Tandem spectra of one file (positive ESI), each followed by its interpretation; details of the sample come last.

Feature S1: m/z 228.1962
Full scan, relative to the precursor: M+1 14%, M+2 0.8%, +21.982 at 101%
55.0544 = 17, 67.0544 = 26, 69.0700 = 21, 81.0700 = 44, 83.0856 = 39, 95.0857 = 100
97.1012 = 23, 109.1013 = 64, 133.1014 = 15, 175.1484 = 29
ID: The ion is C13H26NO2+. Likely class: Fatty Acyls. RT 326 s. Collision energy 30.
Peak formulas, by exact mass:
  55.0544 C4H7+
  67.0544 C5H7+
  69.0700 C5H9+
  81.0700 C6H9+
  83.0856 C6H11+
  95.0857 C7H11+
  97.1012 C7H13+
  109.1013 C8H13+
  133.1014 C10H13+ (C3H13NO2 lost)
  175.1484 C13H19+ (2 H2O + NH3 lost)

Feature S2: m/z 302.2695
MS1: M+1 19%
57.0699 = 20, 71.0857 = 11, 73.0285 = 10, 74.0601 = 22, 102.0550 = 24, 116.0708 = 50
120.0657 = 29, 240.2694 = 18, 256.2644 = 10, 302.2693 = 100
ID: Ion C17H36NO3+, likely [M+H]+ of C17H35NO3; structure open. RT 327 s. Collision energy 30.
Peak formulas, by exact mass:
  57.0699 C4H9+
  71.0857 C5H11+
  73.0285 C3H5O2+
  74.0601 C3H8NO+
  102.0550 C4H8NO2+
  116.0708 C5H10NO2+
  120.0657 C4H10NO3+
  240.2694 C16H34N+ (CH2O3 lost)
  256.2644 C16H34NO+ (CH2O2 lost)
  302.2693 C17H36NO3+ precursor

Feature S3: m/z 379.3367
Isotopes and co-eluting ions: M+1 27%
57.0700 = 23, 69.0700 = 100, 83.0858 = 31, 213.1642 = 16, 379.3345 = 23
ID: The ion is C28H43+. Likely class: Steroids and steroid derivatives. RT 327 s. Collision energy 30.
Possible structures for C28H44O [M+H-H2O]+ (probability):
  Ergosterol, CC(C)C(C)C=CC(C)C1CCC2C3=CC=C4CC(O)CCC4(C)C3CCC21C 9%
  CC1=C(C=CC2=CCCC3(C)C2CCC3C(C)C=CC(C)C(C)C)CC(O)CC1 3%
  other 88%
Peak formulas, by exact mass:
  57.0700 C4H9+
  69.0700 C5H9+
  83.0858 C6H11+
  213.1642 C16H21+
  379.3345 C28H43+ precursor

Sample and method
MS platform: Thermo Orbitrap Exploris 120
Sample: material: sterilized milk culture; treatment: psychrophilic isolate inoculated, 6.5 C for 10 days; group: psychrophile; method: positive ion mode; strain: isolate B61; chromatography: Reversed phase; ACQUITY UPLC HSS T3 (150 x 2.1mm,1.8um)
Study: Community structure and metabolite profiles of psychrophiles and thermophiles in bovine raw milk from arid inland areas
